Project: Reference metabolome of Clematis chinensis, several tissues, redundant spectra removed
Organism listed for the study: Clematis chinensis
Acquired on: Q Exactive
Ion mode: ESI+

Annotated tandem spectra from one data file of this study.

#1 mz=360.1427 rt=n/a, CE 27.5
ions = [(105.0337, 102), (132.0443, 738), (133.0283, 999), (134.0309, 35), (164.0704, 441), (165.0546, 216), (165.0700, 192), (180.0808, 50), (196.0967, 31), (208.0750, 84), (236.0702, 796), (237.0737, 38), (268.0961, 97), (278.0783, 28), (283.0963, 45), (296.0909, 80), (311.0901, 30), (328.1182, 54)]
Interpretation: No annotation.

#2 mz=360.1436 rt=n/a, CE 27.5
ions = [(117.0699, 37), (121.0648, 40, "C8H9O+"), (123.0441, 195, "C7H7O2+"), (135.0802, 35), (147.0438, 73, "C9H7O2+"), (163.0751, 130, "C10H11O2+ loss of C9H11NO4"), (165.0544, 45, "C9H9O3+ loss of C10H13NO3"), (173.0593, 68, "C11H9O2+ loss of C8H13NO4"), (179.0700, 53, "C10H11O3+ loss of C9H11NO3"), (190.0860, 128, "C11H12NO2+ loss of C8H10O4"), (191.0700, 638, "C11H11O3+ loss of C8H11NO3"), (203.0699, 34), (208.0965, 999, "C11H14NO3+ loss of C8H8O3"), (209.1001, 45), (325.1065, 51, "C19H17O5+ loss of H2O + NH3"), (342.1330, 31), (343.1173, 35), (360.1425, 211, "C19H22NO6+ precursor")]
Interpretation: Composition C19H22NO6+; not identified further. Likely class: Flavonoids. Confidence 0.99.

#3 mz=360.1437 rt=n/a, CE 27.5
ions = [(119.0493, 33), (121.0649, 45, "C8H9O+"), (123.0441, 222, "C7H7O2+"), (135.0802, 37), (145.0650, 30), (147.0439, 82, "C9H7O2+"), (163.0390, 31), (163.0752, 132, "C10H11O2+ loss of C9H11NO4"), (165.0544, 47, "C9H9O3+ loss of C10H13NO3"), (173.0596, 73, "C11H9O2+ loss of C8H13NO4"), (179.0700, 43, "C10H11O3+ loss of C9H11NO3"), (190.0860, 132, "C11H12NO2+ loss of C8H10O4"), (191.0700, 643, "C11H11O3+ loss of C8H11NO3"), (208.0965, 999, "C11H14NO3+ loss of C8H8O3"), (209.1001, 47), (325.1060, 49, "C19H17O5+ loss of H2O + NH3"), (343.1164, 43, "C19H19O6+ loss of NH3"), (360.1429, 223, "C19H22NO6+ precursor")]
Interpretation: Composition C19H22NO6+; not identified further. Confidence 0.99.

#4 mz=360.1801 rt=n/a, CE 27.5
ions = [(69.0342, 42, "C4H5O+"), (107.0495, 51, "C7H7O+"), (121.1014, 61, "C9H13+"), (131.0489, 64, "C9H7O+"), (135.0440, 90, "C8H7O2+"), (163.0388, 142, "C9H7O3+ loss of C11H19NO2"), (175.0384, 46, "C10H7O3+ loss of C10H19NO2"), (177.0547, 68, "C10H9O3+ loss of C10H17NO2"), (190.0254, 97), (191.0336, 999, "C10H7O4+ loss of C10H19NO"), (205.0493, 670, "C11H9O4+ loss of C9H17NO"), (206.0526, 132), (217.0497, 41, "C12H9O4+ loss of C8H17NO"), (219.0650, 74, "C12H11O4+ loss of C8H15NO"), (231.0645, 56, "C13H11O4+ loss of C7H15NO"), (259.0963, 148, "C15H15O4+ loss of C5H11NO"), (311.1275, 170, "C19H19O4+ loss of CH7NO"), (329.1381, 448, "C19H21O5+ loss of CH5N")]
Interpretation: Ion formula probably C20H26NO5+. Confidence 0.88.

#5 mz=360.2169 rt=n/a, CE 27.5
ions = [(69.0703, 30), (70.0657, 43, "C4H8N+"), (93.0700, 29), (121.0648, 30), (131.0496, 39), (144.9618, 25), (162.0312, 97), (175.9199, 28), (190.0259, 134, "C10H6O4+•"), (205.0493, 999, "C11H9O4+ loss of C10H21N"), (206.0541, 81), (219.0651, 75, "C12H11O4+ loss of C9H19N"), (233.0810, 78, "C13H13O4+ loss of C8H17N"), (247.0961, 147, "C14H15O4+ loss of C7H15N")]
Interpretation: Ion formula probably C21H30NO4+. Confidence 0.80.

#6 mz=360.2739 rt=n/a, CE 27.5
ions = [(55.0550, 467, "C4H7+"), (67.0550, 719, "C5H7+"), (69.0705, 391, "C5H9+"), (71.0498, 699, "C4H7O+"), (79.0549, 657, "C6H7+"), (81.0705, 513, "C6H9+"), (91.0546, 409, "C7H7+"), (93.0703, 999, "C7H9+"), (95.0858, 314, "C7H11+"), (97.1016, 244, "C7H13+"), (105.0701, 350, "C8H9+"), (107.0858, 475, "C8H11+"), (109.1013, 511, "C8H13+"), (121.1012, 776, "C9H13+"), (125.0961, 232, "C8H13O+"), (153.1270, 377, "C10H17O+"), (173.1172, 970, "C9H17O3+ loss of C10H21NO2"), (275.2003, 579, "C18H27O2+ loss of CH11NO3")]
Interpretation: Composition C19H38NO5+; not identified further. Confidence 1.00.

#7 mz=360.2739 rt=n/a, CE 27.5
ions = [(55.0550, 377, "C4H7+"), (67.0550, 795, "C5H7+"), (69.0704, 264, "C5H9+"), (71.0498, 758, "C4H7O+"), (79.0547, 844, "C6H7+"), (81.0703, 395, "C6H9+"), (91.0546, 234, "C7H7+"), (93.0702, 648, "C7H9+"), (95.0859, 396, "C7H11+"), (97.1015, 227, "C7H13+"), (107.0856, 487, "C8H11+"), (109.1013, 534, "C8H13+"), (121.1013, 596, "C9H13+"), (125.0961, 248, "C8H13O+"), (153.1277, 428, "C10H17O+"), (173.1174, 999, "C9H17O3+ loss of C10H21NO2"), (189.1120, 235, "C9H17O4+ loss of C10H21NO"), (275.2000, 326, "C18H27O2+ loss of CH11NO3")]
Interpretation: C19H38NO5+; most likely C19H34O5 as [M+NH4]+. No structure assigned. Confidence 0.95.

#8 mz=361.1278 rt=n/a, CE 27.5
ions = [(65.0393, 94, "C5H5+"), (91.0547, 54, "C7H7+"), (121.0650, 143, "C8H9O+"), (137.0594, 61, "C8H9O2+"), (153.0544, 71, "C8H9O3+"), (162.0310, 52), (167.0701, 67, "C9H11O3+ loss of C10H10O4"), (171.0649, 80, "C8H11O4+ loss of C11H10O3"), (179.0703, 62, "C10H11O3+ loss of C9H10O4"), (181.0493, 999, "C9H9O4+ loss of C10H12O3"), (190.0257, 93), (205.0493, 521, "C11H9O4+ loss of C8H12O3"), (207.0652, 99, "C11H11O4+ loss of C8H10O3"), (273.1116, 117, "C16H17O4+ loss of C3H4O3"), (301.1065, 110, "C17H17O5+ loss of C2H4O2"), (329.1010, 56, "C18H17O6+ loss of CH4O"), (333.1328, 167, "C18H21O6+ loss of CO"), (343.1543, 71)]
Interpretation: C19H21O7+; most likely C19H20O7 as [M+H]+. No structure assigned. Confidence 0.81.

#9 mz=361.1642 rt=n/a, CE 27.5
ions = [(189.0542, 71, "C11H9O3+ loss of C9H16O3"), (190.0262, 127, "C10H6O4+•"), (205.0494, 978, "C11H9O4+ loss of C9H16O2"), (213.0542, 55, "C13H9O3+ loss of C7H16O3"), (214.0623, 57), (217.0496, 70, "C12H9O4+ loss of C8H16O2"), (219.0642, 65), (225.0543, 67), (229.0857, 367, "C14H13O3+ loss of C6H12O3"), (243.0648, 69, "C14H11O4+ loss of C6H14O2"), (245.0806, 468, "C14H13O4+ loss of C6H12O2"), (257.0807, 459, "C15H13O4+ loss of C5H12O2"), (263.0914, 148, "C14H15O5+ loss of C6H10O"), (269.0807, 60), (273.1119, 187, "C16H17O4+ loss of C4H8O2"), (275.0909, 140, "C15H15O5+ loss of C5H10O"), (343.1537, 999, "C20H23O5+ loss of H2O"), (344.1573, 69)]
Interpretation: C20H25O6+; most likely C20H24O6 as [M+H]+. No structure assigned. Confidence 0.94.

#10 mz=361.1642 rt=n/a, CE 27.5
ions = [(133.0284, 148, "C8H5O2+"), (189.0544, 70, "C11H9O3+ loss of C9H16O3"), (190.0259, 126, "C10H6O4+•"), (193.0495, 84, "C10H9O4+ loss of C10H16O2"), (205.0494, 923, "C11H9O4+ loss of C9H16O2"), (213.0542, 68, "C13H9O3+ loss of C7H16O3"), (217.0492, 114, "C12H9O4+ loss of C8H16O2"), (221.0441, 126, "C11H9O5+ loss of C9H16O"), (229.0856, 340, "C14H13O3+ loss of C6H12O3"), (243.0653, 84, "C14H11O4+ loss of C6H14O2"), (245.0806, 438, "C14H13O4+ loss of C6H12O2"), (257.0805, 447, "C15H13O4+ loss of C5H12O2"), (263.0912, 155, "C14H15O5+ loss of C6H10O"), (273.1119, 172, "C16H17O4+ loss of C4H8O2"), (275.0914, 124, "C15H15O5+ loss of C5H10O"), (343.1536, 999, "C20H23O5+ loss of H2O"), (344.1567, 78), (361.1643, 202, "C20H25O6+ precursor")]
Interpretation: C20H25O6+; most likely C20H24O6 as [M+H]+. No structure assigned. Confidence 0.94.

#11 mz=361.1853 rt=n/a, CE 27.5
ions = [(69.0341, 74, "C4H5O+"), (69.0706, 137, "C5H9+"), (79.0550, 78, "C6H7+"), (83.0499, 80, "C5H7O+"), (85.0292, 142, "C4H5O2+"), (86.0968, 74), (97.0651, 204, "C6H9O+"), (107.0497, 74, "C7H7O+"), (107.0858, 141, "C8H11+"), (109.1014, 109, "C8H13+"), (111.0806, 105, "C7H11O+"), (121.0649, 125, "C8H9O+"), (121.1013, 81, "C9H13+"), (135.0802, 157, "C9H11O+"), (137.0958, 102, "C9H13O+"), (163.1113, 171, "C11H15O+ loss of C6H14O7"), (181.1221, 999, "C11H17O2+ loss of C6H12O6"), (361.1812, 95)]
Interpretation: C17H29O8+; most likely C17H28O8 as [M+H]+. No structure assigned. Confidence 0.77.

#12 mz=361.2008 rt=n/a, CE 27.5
ions = [(69.0705, 21), (121.0651, 63, "C8H9O+"), (129.0183, 44, "C5H5O4+"), (131.0491, 29), (149.0598, 40, "C9H9O2+"), (162.0312, 104, "C9H6O3+•"), (177.0550, 46, "C10H9O3+ loss of C11H20O2"), (190.0260, 198, "C10H6O4+•"), (205.0495, 999, "C11H9O4+ loss of C10H20O"), (206.0529, 39), (219.0649, 27), (237.0755, 166, "C12H13O5+ loss of C9H16"), (338.2247, 92), (356.2343, 32), (361.2002, 84, "C21H29O5+ precursor")]
Interpretation: C21H29O5+; most likely C21H28O5 as [M+H]+. No structure assigned. Confidence 0.91.

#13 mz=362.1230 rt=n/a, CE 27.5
ions = [(55.0187, 154, "C3H3O+"), (79.0548, 749, "C6H7+"), (95.0496, 271, "C6H7O+"), (105.0339, 173, "C7H5O+"), (121.0651, 152, "C8H9O+"), (123.0441, 809, "C7H7O2+"), (133.0283, 801, "C8H5O2+"), (147.0439, 251, "C9H7O2+"), (151.0387, 748, "C8H7O3+"), (177.0544, 161, "C10H9O3+ loss of C8H11NO4"), (181.0648, 258, "C13H9O+ loss of C5H11NO6"), (207.0802, 134, "C15H11O+ loss of C3H9NO6"), (235.0749, 258, "C16H11O2+ loss of C2H9NO5"), (253.0859, 215, "C16H13O3+ loss of C2H7NO4"), (263.0697, 161, "C17H11O3+ loss of CH9NO4"), (281.0805, 322, "C17H13O4+ loss of CH7NO3"), (327.0857, 999, "C18H15O6+ loss of H2O + NH3"), (345.0968, 605, "C18H17O7+ loss of NH3")]
Interpretation: Composition C18H20NO7+; not identified further. Confidence 1.00.

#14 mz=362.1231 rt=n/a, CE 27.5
ions = [(97.0288, 63, "C5H5O2+"), (146.0599, 283, "C9H8NO+"), (147.0437, 124, "C9H7O2+"), (165.0697, 145, "C13H9+ loss of C5H11NO7"), (167.0856, 99, "C13H11+ loss of C5H9NO7"), (179.0340, 106, "C9H7O4+ loss of C9H13NO3"), (183.0802, 142, "C13H11O+ loss of C5H9NO6"), (193.0651, 77, "C14H9O+ loss of C4H11NO6"), (195.0802, 111, "C14H11O+ loss of C4H9NO6"), (211.0752, 245, "C14H11O2+ loss of C4H9NO5"), (221.0597, 90, "C15H9O2+ loss of C3H11NO5"), (235.0749, 63, "C16H11O2+ loss of C2H9NO5"), (237.0905, 65, "C16H13O2+ loss of C2H7NO5"), (239.0701, 217, "C15H11O3+ loss of C3H9NO4"), (253.0852, 97, "C16H13O3+ loss of C2H7NO4"), (263.0703, 63, "C17H11O3+ loss of CH9NO4"), (281.0802, 86, "C17H13O4+ loss of CH7NO3"), (362.1227, 999, "C18H20NO7+ precursor")]
Interpretation: Ion formula probably C18H20NO7+. Confidence 0.83.

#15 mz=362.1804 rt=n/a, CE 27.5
ions = [(72.0814, 131), (79.0548, 298, "C6H7+"), (86.0970, 314), (105.0702, 283, "C8H9+"), (109.0288, 74, "C6H5O2+"), (123.0441, 377, "C7H7O2+"), (130.0651, 119), (133.0284, 203, "C8H5O2+"), (133.0649, 286, "C9H9O+"), (137.0595, 330, "C8H9O2+"), (151.0388, 209, "C8H7O3+"), (165.0909, 999, "C10H13O2+ loss of C6H15NO6"), (177.0547, 74, "C10H9O3+ loss of C6H19NO5"), (185.1650, 95), (253.0865, 76), (281.0813, 78), (327.0855, 355), (345.0959, 130)]
Interpretation: Composition C16H28NO8+; not identified further. Confidence 0.99.

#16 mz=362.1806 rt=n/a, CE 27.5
ions = [(55.0551, 65, "C4H7+"), (67.0549, 230, "C5H7+"), (69.0341, 77, "C4H5O+"), (81.0703, 86, "C6H9+"), (85.0290, 185, "C4H5O2+"), (91.0546, 120, "C7H7+"), (93.0703, 147, "C7H9+"), (95.0496, 83, "C6H7O+"), (97.0288, 70, "C5H5O2+"), (107.0858, 210, "C8H11+"), (109.0652, 68, "C7H9O+"), (109.1015, 615), (119.0857, 220, "C9H11+"), (125.0596, 85, "C7H9O2+"), (137.0959, 518, "C9H13O+"), (147.0806, 114, "C10H11O+"), (165.0910, 999, "C10H13O2+ loss of C6H15NO6"), (183.1015, 119, "C10H15O3+ loss of C6H13NO5")]
Interpretation: Level 3: related to the [M+NH4]+ ion of [(2S,3R,4S,5S,6R)-3,4,5-trihydroxy-6-(hydroxymethyl)oxan-2-yl] (2E,6E)-8-hydroxy-2,6-dimethylocta-2,6-dienoate, CC(=CCO)CCC=C(C)C(=O)OC1OC(CO)C(O)C(O)C1O, with -H2 (-2.0157 Da). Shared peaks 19, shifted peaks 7. Formula C16H24O8, [M+NH4]+. The formula is firmer than the structure.

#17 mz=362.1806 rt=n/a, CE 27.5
ions = [(60.0451, 46), (72.0815, 68), (79.0549, 159, "C6H7+"), (86.0970, 155), (95.0496, 68, "C6H7O+"), (105.0702, 287, "C8H9+"), (123.0442, 215, "C7H7O2+"), (130.0653, 121), (133.0285, 105, "C8H5O2+"), (133.0647, 196, "C9H9O+"), (137.0597, 337, "C8H9O2+"), (147.0438, 80, "C9H7O2+"), (151.0392, 157, "C8H7O3+"), (165.0910, 999, "C10H13O2+ loss of C6H15NO6"), (166.0941, 50), (185.1647, 70), (327.0858, 170), (345.0951, 113)]
Interpretation: C16H28NO8+; most likely C16H24O8 as [M+NH4]+. No structure assigned. Confidence 0.99.

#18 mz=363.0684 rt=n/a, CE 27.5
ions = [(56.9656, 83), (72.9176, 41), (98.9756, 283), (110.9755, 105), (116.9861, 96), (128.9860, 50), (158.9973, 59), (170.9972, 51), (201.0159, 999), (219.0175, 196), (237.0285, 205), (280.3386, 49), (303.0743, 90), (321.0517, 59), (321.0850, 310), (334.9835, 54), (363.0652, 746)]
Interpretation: No confident match or formula.

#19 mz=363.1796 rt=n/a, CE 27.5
ions = [(67.0549, 21), (81.0704, 33), (109.1014, 61, "C8H13+"), (121.0648, 48, "C8H9O+"), (131.0489, 28), (149.0598, 25), (162.0310, 69), (190.0257, 156, "C10H6O4+•"), (205.0493, 999, "C11H9O4+ loss of C9H18O2"), (206.0528, 33), (219.0648, 132, "C12H11O4+ loss of C8H16O2"), (233.0800, 26), (247.0960, 37), (315.1585, 53, "C19H23O4+ loss of CH4O2"), (327.1587, 100, "C20H23O4+ loss of 2 H2O"), (333.1691, 111, "C19H25O5+ loss of CH2O"), (345.1692, 29), (363.1797, 44, "C20H27O6+ precursor")]
Interpretation: C20H27O6+; most likely C20H26O6 as [M+H]+. No structure assigned. Confidence 0.97.

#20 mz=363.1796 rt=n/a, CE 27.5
ions = [(69.0342, 49, "C4H5O+"), (91.0546, 35), (93.0703, 32), (107.0857, 26), (109.1015, 62, "C8H13+"), (121.0647, 63, "C8H9O+"), (131.0493, 44, "C9H7O+"), (162.0312, 70), (177.0541, 25), (181.0491, 75, "C9H9O4+ loss of C11H18O2"), (190.0253, 148), (205.0492, 999, "C11H9O4+ loss of C9H18O2"), (219.0652, 81, "C12H11O4+ loss of C8H16O2"), (259.0600, 27), (275.1260, 51), (327.1604, 95, "C20H23O4+ loss of 2 H2O"), (345.1700, 118, "C20H25O5+ loss of H2O"), (363.1786, 25, "C20H27O6+ precursor")]
Interpretation: C20H27O6+; most likely C20H26O6 as [M+H]+. No structure assigned. Confidence 0.95.

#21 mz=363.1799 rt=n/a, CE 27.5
ions = [(60.0451, 49), (91.0546, 64, "C7H7+"), (94.0418, 47), (103.0545, 77, "C8H7+"), (105.0702, 62, "C8H9+"), (121.0647, 40), (122.0363, 77), (131.0492, 105, "C9H7O+"), (133.0648, 154, "C9H9O+"), (137.0596, 999, "C8H9O2+"), (138.0628, 57), (145.0650, 40, "C10H9O+"), (151.0755, 88, "C9H11O2+"), (163.0756, 248, "C10H11O2+"), (177.0546, 79), (201.0538, 44), (205.0489, 37), (223.0594, 65)]
Interpretation: [M+H]+ of C20H26O6. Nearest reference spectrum Secoisolariciresinol, COc1cc(CC(CO)C(CO)Cc2ccc(O)c(OC)c2)ccc1O; the fit is partial, so an isomer is as likely.

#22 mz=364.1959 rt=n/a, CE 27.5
ions = [(55.0555, 96), (60.0452, 206), (67.0551, 142, "C5H7+"), (69.0343, 109, "C4H5O+"), (72.0811, 128), (75.0444, 100, "C3H7O2+"), (79.0549, 189, "C6H7+"), (81.0705, 102, "C6H9+"), (85.0288, 175, "C4H5O2+"), (93.0703, 812, "C7H9+"), (95.0498, 103, "C6H7O+"), (109.1015, 110, "C8H13+"), (120.0812, 130), (121.1013, 999, "C9H13+"), (137.0596, 144, "C8H9O2+"), (139.1115, 182, "C9H15O+"), (167.1064, 302, "C10H15O2+ loss of C6H15NO6"), (346.2560, 110)]
Interpretation: Composition C16H30NO8+; not identified further. Likely class: Prenol lipids. Confidence 1.00.

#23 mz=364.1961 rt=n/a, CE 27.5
ions = [(57.0342, 75, "C3H5O+"), (61.0292, 135, "C2H5O2+"), (67.0549, 83, "C5H7+"), (69.0342, 262, "C4H5O+"), (79.0548, 80, "C6H7+"), (81.0341, 88, "C5H5O+"), (81.0705, 99, "C6H9+"), (85.0289, 999, "C4H5O2+"), (87.0446, 141, "C4H7O2+"), (93.0704, 163, "C7H9+"), (95.0860, 195, "C7H11+"), (97.0288, 271, "C5H5O2+"), (115.0391, 125, "C5H7O3+"), (121.1012, 254, "C9H13+"), (127.0389, 195, "C6H7O3+"), (139.1118, 243, "C9H15O+"), (145.0494, 328, "C6H9O4+"), (302.1746, 86)]
Interpretation: C16H30NO8+; most likely C16H26O8 as [M+NH4]+. No structure assigned. Confidence 0.97.

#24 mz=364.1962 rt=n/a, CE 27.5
ions = [(51.9524, 71), (67.0552, 83), (75.0449, 138, "C3H7O2+"), (81.0704, 132, "C6H9+"), (85.0292, 125, "C4H5O2+"), (91.0547, 101, "C7H7+"), (93.0704, 999, "C7H9+"), (95.0859, 86, "C7H11+"), (107.0857, 169, "C8H11+"), (111.0809, 112, "C7H11O+"), (121.1013, 780, "C9H13+"), (123.1171, 148, "C9H15+"), (139.1113, 162, "C9H15O+"), (149.0961, 318, "C10H13O+"), (167.1068, 443, "C10H15O2+ loss of C6H15NO6"), (253.3175, 98)]
Interpretation: C16H26O8, seen as [M+NH4]+. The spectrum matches [(2S,3R,4S,5S,6R)-3,4,5-trihydroxy-6-(hydroxymethyl)oxan-2-yl] (2E,6E)-8-hydroxy-2,6-dimethylocta-2,6-dienoate, CC(=CCO)CCC=C(C)C(=O)OC1OC(CO)C(O)C(O)C1O (MSI level 2). Stereochemistry is not determined.

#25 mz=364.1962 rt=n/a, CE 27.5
ions = [(51.9524, 71), (67.0552, 83), (75.0449, 138, "C3H7O2+"), (81.0704, 132, "C6H9+"), (85.0292, 125, "C4H5O2+"), (91.0547, 101, "C7H7+"), (93.0704, 999, "C7H9+"), (95.0859, 86, "C7H11+"), (107.0857, 169, "C8H11+"), (111.0809, 112, "C7H11O+"), (121.1013, 780, "C9H13+"), (123.1171, 148, "C9H15+"), (139.1113, 162, "C9H15O+"), (149.0961, 318, "C10H13O+"), (167.1068, 443, "C10H15O2+ loss of C6H15NO6"), (253.3175, 98)]
Interpretation: [M+NH4]+ of [(2S,3R,4S,5S,6R)-3,4,5-trihydroxy-6-(hydroxymethyl)oxan-2-yl] (2E,6E)-8-hydroxy-2,6-dimethylocta-2,6-dienoate (C16H26O8); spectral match. CC(=CCO)CCC=C(C)C(=O)OC1OC(CO)C(O)C(O)C1O Stereochemistry is not determined.

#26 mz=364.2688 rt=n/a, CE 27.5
ions = [(56.0504, 41, "C3H6N+"), (60.0452, 999, "C2H6NO+"), (67.0550, 108, "C5H7+"), (69.0706, 39), (79.0549, 81, "C6H7+"), (80.0502, 53, "C5H6N+"), (81.0705, 121, "C6H9+"), (82.0656, 37), (91.0547, 48, "C7H7+"), (93.0704, 61, "C7H9+"), (95.0498, 43, "C6H7O+"), (95.0859, 84, "C7H11+"), (142.0861, 70, "C7H12NO2+"), (292.2265, 40, "C18H30NO2+ loss of H8O4"), (310.2368, 65, "C18H32NO3+ loss of 3 H2O"), (328.2477, 77, "C18H34NO4+ loss of 2 H2O"), (346.2585, 111, "C18H36NO5+ loss of H2O"), (364.2690, 385, "C18H38NO6+ precursor")]
Interpretation: Composition C18H38NO6+; not identified further. Confidence 1.00.

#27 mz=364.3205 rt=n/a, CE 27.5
ions = [(55.0550, 306, "C4H7+"), (67.0549, 709, "C5H7+"), (69.0706, 286, "C5H9+"), (79.0548, 451, "C6H7+"), (81.0704, 581, "C6H9+"), (83.0861, 88, "C6H11+"), (91.0547, 187, "C7H7+"), (93.0703, 470, "C7H9+"), (95.0496, 59, "C6H7O+"), (95.0859, 384, "C7H11+"), (105.0701, 94, "C8H9+"), (107.0857, 231, "C8H11+"), (109.1014, 127, "C8H13+"), (119.0855, 62, "C9H11+"), (121.1012, 151, "C9H13+"), (135.1167, 80, "C10H15+"), (305.2469, 835, "C20H33O2+ loss of C3H9N"), (364.3202, 999, "C23H42NO2+ precursor")]
Interpretation: C23H42NO2+; most likely C23H42NO2 as [M]+. No structure assigned. Confidence 0.85.

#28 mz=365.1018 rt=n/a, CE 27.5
ions = [(219.0801, 65, "C16H11O+ loss of C5H6O5"), (231.0802, 40, "C17H11O+ loss of C4H6O5"), (232.0876, 40, "C17H12O+•"), (233.0594, 40, "C16H9O2+ loss of C5H8O4"), (246.0665, 96), (247.0751, 127, "C17H11O2+ loss of C4H6O4"), (248.0819, 85), (260.0830, 75, "C18H12O2+•"), (263.1064, 99, "C18H15O2+ loss of C3H2O4"), (275.0697, 174, "C18H11O3+ loss of C3H6O3"), (276.0770, 81), (289.0860, 95, "C19H13O3+ loss of C2H4O3"), (291.1008, 166, "C19H15O3+ loss of C2H2O3"), (303.0647, 211, "C19H11O4+ loss of C2H6O2"), (307.0946, 63), (321.1116, 306, "C20H17O4+ loss of CO2"), (335.0906, 145), (365.1001, 999, "C21H17O6+ precursor")]
Interpretation: Formula C21H16O6, ion [M+H]+. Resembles Justicidin B (COc1cc2cc3c(c(-c4ccc5c(c4)OCO5)c2cc1OC)C(=O)OC3) but not peak for peak; possibly an isomer.

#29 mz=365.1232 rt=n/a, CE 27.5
ions = [(85.0289, 34, "C4H5O2+"), (105.0701, 36), (129.0697, 52, "C10H9+"), (147.0439, 25), (147.0803, 43), (157.0644, 31, "C11H9O+"), (160.0517, 66), (161.0594, 48, "C10H9O2+"), (174.0674, 27), (175.0751, 212), (185.0592, 33, "C12H9O2+ loss of C6H12O6"), (203.0699, 999, "C12H11O3+ loss of C6H10O5"), (204.0733, 44), (365.1217, 166, "C18H21O8+ precursor")]
Interpretation: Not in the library, but it fragments like 2-methyl-3-[(2S,3R,4S,5S,6R)-3,4,5-trihydroxy-6-(hydroxymethyl)oxan-2-yl]oxypyran-4-one (Cc1occc(=O)c1OC1OC(CO)C(O)C(O)C1O) offset by +76.0313 = +C6H4. 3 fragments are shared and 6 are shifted. Formula C18H20O8, [M+H]+. The formula is firmer than the structure.
